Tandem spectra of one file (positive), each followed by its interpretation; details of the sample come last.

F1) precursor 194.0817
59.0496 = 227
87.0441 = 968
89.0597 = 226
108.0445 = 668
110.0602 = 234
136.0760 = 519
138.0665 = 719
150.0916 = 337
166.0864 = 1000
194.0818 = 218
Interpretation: Composition C10H12NO3+; not identified further. Retention 124 s.
Peak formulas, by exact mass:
59.0496 C3H7O+ (loss of C7H5NO2)
87.0441 C4H7O2+ (loss of C6H5NO)
89.0597 C4H9O2+ (loss of C6H3NO)
108.0445 C6H6NO+ (loss of C4H6O2)
110.0602 C6H8NO+ (loss of C4H4O2)
136.0760 C8H10NO+ (loss of C2H2O2)
150.0916 C9H12NO+ (loss of CO2)
166.0864 C9H12NO2+ (loss of CO)
194.0818 C10H12NO3+ (precursor)

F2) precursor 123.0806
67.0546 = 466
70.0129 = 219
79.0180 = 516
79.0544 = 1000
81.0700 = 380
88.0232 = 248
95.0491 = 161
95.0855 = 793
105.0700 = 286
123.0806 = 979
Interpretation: Composition C8H11O+; not identified further. Retention 145 s.
Peak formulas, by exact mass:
67.0546 C5H7+ (loss of C3H4O)
79.0180 C5H3O+ (loss of C3H8)
79.0544 C6H7+ (loss of C2H4O)
81.0700 C6H9+ (loss of C2H2O)
95.0491 C6H7O+ (loss of C2H4)
95.0855 C7H11+ (loss of CO)
105.0700 C8H9+ (loss of H2O)
123.0806 C8H11O+ (precursor)

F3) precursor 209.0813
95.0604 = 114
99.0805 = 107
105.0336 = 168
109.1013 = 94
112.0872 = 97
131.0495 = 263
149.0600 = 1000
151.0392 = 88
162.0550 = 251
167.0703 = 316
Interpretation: Composition C11H13O4+; not identified further. Retention 110 s.
Peak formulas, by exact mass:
105.0336 C7H5O+ (loss of C4H8O3)
109.1013 C8H13+ (loss of C3O4)
131.0495 C9H7O+ (loss of C2H6O3)
149.0600 C9H9O2+ (loss of C2H4O2)
151.0392 C8H7O3+ (loss of C3H6O)
167.0703 C9H11O3+ (loss of C2H2O)

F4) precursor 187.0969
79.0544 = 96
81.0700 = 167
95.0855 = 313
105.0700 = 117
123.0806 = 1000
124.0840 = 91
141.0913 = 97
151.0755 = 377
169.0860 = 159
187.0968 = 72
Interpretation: Composition C9H15O4+; not identified further. Retention 133 s.
Peak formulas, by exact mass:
79.0544 C6H7+ (loss of C3H8O4)
81.0700 C6H9+ (loss of C3H6O4)
95.0855 C7H11+ (loss of C2H4O4)
105.0700 C8H9+ (loss of CH6O4)
123.0806 C8H11O+ (loss of CH2O2 + H2O)
141.0913 C8H13O2+ (loss of CH2O2)
151.0755 C9H11O2+ (loss of 2 H2O)
169.0860 C9H13O3+ (loss of H2O)
187.0968 C9H15O4+ (precursor)

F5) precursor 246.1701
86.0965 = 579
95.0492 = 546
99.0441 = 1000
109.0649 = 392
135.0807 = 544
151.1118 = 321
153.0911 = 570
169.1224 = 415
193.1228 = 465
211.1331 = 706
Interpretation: Composition C12H24NO4+; not identified further. Retention 133 s.
Peak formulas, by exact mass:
95.0492 C6H7O+ (loss of C6H17NO3)
99.0441 C5H7O2+ (loss of C7H17NO2)
109.0649 C7H9O+ (loss of C5H15NO3)
135.0807 C9H11O+ (loss of C3H13NO3)
151.1118 C10H15O+ (loss of C2H9NO3)
153.0911 C9H13O2+ (loss of C3H11NO2)
169.1224 C10H17O2+ (loss of C2H7NO2)
193.1228 C12H17O2+ (loss of 2 H2O + NH3)
211.1331 C12H19O3+ (loss of H2O + NH3)

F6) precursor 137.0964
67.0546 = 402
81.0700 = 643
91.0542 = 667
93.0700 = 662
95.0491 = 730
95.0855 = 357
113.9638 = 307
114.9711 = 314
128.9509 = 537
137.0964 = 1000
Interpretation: Composition C9H13O+; not identified further. Retention 106 s.
Peak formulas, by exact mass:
67.0546 C5H7+ (loss of C4H6O)
81.0700 C6H9+ (loss of C3H4O)
91.0542 C7H7+ (loss of C2H6O)
93.0700 C7H9+ (loss of C2H4O)
95.0491 C6H7O+ (loss of C3H6)
95.0855 C7H11+ (loss of C2H2O)
137.0964 C9H13O+ (precursor)

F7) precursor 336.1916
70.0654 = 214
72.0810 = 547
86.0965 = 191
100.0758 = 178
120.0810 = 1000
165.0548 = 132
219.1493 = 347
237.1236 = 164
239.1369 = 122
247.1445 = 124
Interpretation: C17H26N3O4+; most likely C17H25N3O4 as [M+H]+. No structure assigned. Retention 109 s.
Structure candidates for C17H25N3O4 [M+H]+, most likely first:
Phe-Val-Ala, CC(NC(=O)C(NC(=O)C(N)Cc1ccccc1)C(C)C)C(=O)O, p=0.45
Phe-Ala-Val, CC(NC(=O)C(N)Cc1ccccc1)C(=O)NC(C(=O)O)C(C)C, p=0.08
not listed, p=0.47
Peak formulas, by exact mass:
70.0654 C4H8N+
72.0810 C4H10N+
86.0965 C5H12N+
100.0758 C5H10NO+
120.0810 C8H10N+
165.0548 C9H9O3+ (loss of C8H17N3O)
219.1493 C13H19N2O+ (loss of C4H7NO3)
237.1236 C12H17N2O3+ (loss of C5H9NO)
247.1445 C14H19N2O2+ (loss of C3H7NO2)

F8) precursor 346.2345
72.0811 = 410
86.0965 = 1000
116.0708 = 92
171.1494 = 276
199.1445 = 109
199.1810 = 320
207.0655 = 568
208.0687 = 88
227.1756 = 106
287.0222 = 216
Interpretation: C16H32N3O5+; most likely C16H31N3O5 as [M+H]+. No structure assigned. Retention 108 s.
Peak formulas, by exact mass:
72.0811 C4H10N+
86.0965 C5H12N+
116.0708 C5H10NO2+
171.1494 C9H19N2O+ (loss of C7H13NO4)
199.1445 C10H19N2O2+ (loss of C6H13NO3)
199.1810 C11H23N2O+ (loss of C5H9NO4)
227.1756 C12H23N2O2+ (loss of C4H9NO3)

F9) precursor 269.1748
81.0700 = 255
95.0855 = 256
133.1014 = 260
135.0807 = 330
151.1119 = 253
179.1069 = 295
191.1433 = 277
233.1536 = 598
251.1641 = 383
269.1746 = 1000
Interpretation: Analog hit: Dihydroartemisinin | CC1CCC2C(C)C(O)OC3OC4(C)CCC1C32OO4 | [M+H-H2O]+ | delta +2.0157 | +H2. Ion formula C15H25O4+. Treat the relationship as a lead only. Retention 141 s.
Peak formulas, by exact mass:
81.0700 C6H9+ (loss of C9H16O4)
95.0855 C7H11+ (loss of C8H14O4)
133.1014 C10H13+ (loss of C5H12O4)
135.0807 C9H11O+ (loss of C6H14O3)
151.1119 C10H15O+ (loss of C5H10O3)
191.1433 C13H19O+ (loss of C2H6O3)
233.1536 C15H21O2+ (loss of 2 H2O)
251.1641 C15H23O3+ (loss of H2O)
269.1746 C15H25O4+ (precursor)

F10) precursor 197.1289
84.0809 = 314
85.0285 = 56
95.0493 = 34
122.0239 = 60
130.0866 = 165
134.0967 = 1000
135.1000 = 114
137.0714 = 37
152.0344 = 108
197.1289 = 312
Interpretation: C10H17N2O2+; most likely C10H16N2O2 as [M+H]+. No structure assigned. Retention 108 s.
Structure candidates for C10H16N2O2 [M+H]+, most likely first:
alpha-Amino-1H-pyrrole-1-hexanoic acid, NC(CCCCn1cccc1)C(=O)O, p=0.25
Amyclenomycin, NC1C=CC(CCC(N)C(=O)O)C=C1, p=0.04
not listed, p=0.71
Peak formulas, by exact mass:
84.0809 C5H10N+ (loss of C5H7NO2)
85.0285 C4H5O2+ (loss of C6H12N2)
130.0866 C6H12NO2+ (loss of C4H5N)
134.0967 C9H12N+ (loss of CH5NO2)
197.1289 C10H17N2O2+ (precursor)

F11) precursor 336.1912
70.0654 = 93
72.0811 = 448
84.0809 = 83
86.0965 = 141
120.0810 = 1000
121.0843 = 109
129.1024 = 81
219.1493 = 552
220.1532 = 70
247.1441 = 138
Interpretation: C17H26N3O4+; most likely C17H25N3O4 as [M+H]+. No structure assigned. Retention 120 s.
Structure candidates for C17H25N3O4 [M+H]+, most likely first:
Phe-Val-Ala, CC(NC(=O)C(NC(=O)C(N)Cc1ccccc1)C(C)C)C(=O)O, p=0.45
Phe-Ala-Val, CC(NC(=O)C(N)Cc1ccccc1)C(=O)NC(C(=O)O)C(C)C, p=0.08
not listed, p=0.47
Peak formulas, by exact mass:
70.0654 C4H8N+
72.0811 C4H10N+
84.0809 C5H10N+
86.0965 C5H12N+
120.0810 C8H10N+
129.1024 C6H13N2O+
219.1493 C13H19N2O+ (loss of C4H7NO3)
247.1441 C14H19N2O2+ (loss of C3H7NO2)

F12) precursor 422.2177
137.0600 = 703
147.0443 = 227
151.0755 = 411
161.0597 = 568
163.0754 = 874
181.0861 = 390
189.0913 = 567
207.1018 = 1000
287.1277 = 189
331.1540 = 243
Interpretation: C22H32NO7+; most likely C22H28O7 as [M+NH4]+. No structure assigned. Retention 150 s.
Peak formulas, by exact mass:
137.0600 C8H9O2+
147.0443 C9H7O2+
151.0755 C9H11O2+
161.0597 C10H9O2+
163.0754 C10H11O2+
181.0861 C10H13O3+
189.0913 C12H13O2+
207.1018 C12H15O3+
287.1277 C17H19O4+ (loss of C5H13NO3)
331.1540 C19H23O5+ (loss of C3H9NO2)

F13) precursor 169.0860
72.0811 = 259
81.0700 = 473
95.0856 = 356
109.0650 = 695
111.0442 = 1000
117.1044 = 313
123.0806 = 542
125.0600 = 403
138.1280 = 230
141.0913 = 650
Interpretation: Level 4: C9H13O3+. Retention 128 s.
Peak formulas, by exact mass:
81.0700 C6H9+ (loss of C3H4O3)
95.0856 C7H11+ (loss of C2H2O3)
109.0650 C7H9O+ (loss of C2H4O2)
111.0442 C6H7O2+ (loss of C3H6O)
123.0806 C8H11O+ (loss of CH2O2)
125.0600 C7H9O2+ (loss of C2H4O)
141.0913 C8H13O2+ (loss of CO)

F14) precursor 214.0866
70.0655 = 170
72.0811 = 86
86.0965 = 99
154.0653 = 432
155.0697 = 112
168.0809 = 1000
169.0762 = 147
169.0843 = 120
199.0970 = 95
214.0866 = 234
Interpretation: Tentative composition C13H12NO2+. Retention 125 s.
Peak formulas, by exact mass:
154.0653 C11H8N+ (loss of C2H4O2)
168.0809 C12H10N+ (loss of CH2O2)
214.0866 C13H12NO2+ (precursor)

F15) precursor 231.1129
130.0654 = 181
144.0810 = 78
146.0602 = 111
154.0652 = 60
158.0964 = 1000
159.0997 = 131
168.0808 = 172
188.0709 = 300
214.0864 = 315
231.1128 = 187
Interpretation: [M+H]+, C13H14N2O2, C1(C(=O)O)Cc2c([nH]c3ccccc23)C(C)N1, Tetrahydroharman-3-carboxylic acid [level 2]. Retention 124 s.
Peak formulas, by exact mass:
130.0654 C9H8N+ indolylmethyl (quinolinium)
144.0810 C10H10N+ (loss of C3H5NO2)
146.0602 C9H8NO+ (loss of C4H7NO)
154.0652 C11H8N+ (loss of C2H7NO2)
158.0964 C11H12N+ (loss of C2H3NO2)
168.0808 C12H10N+ (loss of CH5NO2)
188.0709 C11H10NO2+ (loss of C2H5N)
214.0864 C13H12NO2+ (loss of NH3)
231.1128 C13H15N2O2+ (precursor)

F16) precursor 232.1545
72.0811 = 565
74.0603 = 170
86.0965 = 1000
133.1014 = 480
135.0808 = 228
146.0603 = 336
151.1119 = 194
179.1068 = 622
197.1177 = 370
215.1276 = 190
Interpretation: Composition C11H22NO4+; not identified further. Retention 144 s.
Peak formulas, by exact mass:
133.1014 C10H13+ (loss of CH9NO4)
135.0808 C9H11O+ (loss of C2H11NO3)
151.1119 C10H15O+ (loss of CH7NO3)
179.1068 C11H15O2+ (loss of 2 H2O + NH3)
197.1177 C11H17O3+ (loss of H2O + NH3)
215.1276 C11H19O4+ (loss of NH3)

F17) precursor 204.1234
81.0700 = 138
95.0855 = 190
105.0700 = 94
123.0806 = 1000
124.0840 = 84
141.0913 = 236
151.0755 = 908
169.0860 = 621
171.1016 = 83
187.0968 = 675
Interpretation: Composition C9H18NO4+; not identified further. Retention 134 s.
Peak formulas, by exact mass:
81.0700 C6H9+ (loss of C3H9NO4)
95.0855 C7H11+ (loss of C2H7NO4)
105.0700 C8H9+ (loss of CH9NO4)
123.0806 C8H11O+ (loss of CH7NO3)
141.0913 C8H13O2+ (loss of CH5NO2)
151.0755 C9H11O2+ (loss of 2 H2O + NH3)
169.0860 C9H13O3+ (loss of H2O + NH3)
187.0968 C9H15O4+ (loss of NH3)

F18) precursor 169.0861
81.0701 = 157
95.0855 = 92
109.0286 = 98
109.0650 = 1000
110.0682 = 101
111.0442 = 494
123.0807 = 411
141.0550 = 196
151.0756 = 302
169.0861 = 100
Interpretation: Composition C9H13O3+; not identified further. Retention 114 s.
Structure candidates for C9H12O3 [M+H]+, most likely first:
3-methyl-2-(3-oxobutyl)-2H-furan-5-one, CC(=O)CCC1OC(=O)C=C1C, p=0.16
Epoxyoxophorone, CC1(C)CC(=O)C2OC2(C)C1=O, p=0.04
2-(3-oxobutyl)cyclopentane-1,3-dione, CC(=O)CCC1C(=O)CCC1=O, p=0.03
CC(=O)CCC1=C(C)COC1=O (in silico), p=0.03
not listed, p=0.74
Peak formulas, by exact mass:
81.0701 C6H9+ (loss of C3H4O3)
95.0855 C7H11+ (loss of C2H2O3)
109.0286 C6H5O2+ (loss of C3H8O)
109.0650 C7H9O+ (loss of C2H4O2)
111.0442 C6H7O2+ (loss of C3H6O)
123.0807 C8H11O+ (loss of CH2O2)
141.0550 C7H9O3+ (loss of C2H4)
151.0756 C9H11O2+ (loss of H2O)
169.0861 C9H13O3+ (precursor)

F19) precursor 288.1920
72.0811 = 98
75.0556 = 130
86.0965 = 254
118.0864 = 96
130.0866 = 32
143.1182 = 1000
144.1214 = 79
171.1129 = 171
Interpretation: C13H26N3O4+; most likely C13H25N3O4 as [M+H]+. No structure assigned. Retention 114 s.
Structure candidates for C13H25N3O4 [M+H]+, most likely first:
Gly-Ile-Val, CCC(C)C(NC(=O)CN)C(=O)NC(C(=O)O)C(C)C, p=0.23
Gly-Leu-Val, CC(C)CC(NC(=O)CN)C(=O)NC(C(=O)O)C(C)C, p=0.07
not listed, p=0.70
Peak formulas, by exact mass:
72.0811 C4H10N+
75.0556 C2H7N2O+
86.0965 C5H12N+
118.0864 C5H12NO2+ (loss of C8H14N2O2)
143.1182 C7H15N2O+ (loss of C6H11NO3)
171.1129 C8H15N2O2+ (loss of C5H11NO2)

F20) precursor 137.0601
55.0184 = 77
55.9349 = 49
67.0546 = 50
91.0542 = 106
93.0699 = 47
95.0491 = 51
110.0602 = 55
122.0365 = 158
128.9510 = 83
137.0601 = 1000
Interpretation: Composition C8H9O2+; not identified further. Retention 120 s.
Peak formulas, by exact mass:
55.0184 C3H3O+ (loss of C5H6O)
67.0546 C5H7+ (loss of C3H2O2)
91.0542 C7H7+ (loss of CH2O2)
93.0699 C7H9+ (loss of CO2)
95.0491 C6H7O+ (loss of C2H2O)
122.0365 C7H6O2+•
137.0601 C8H9O2+ (precursor)
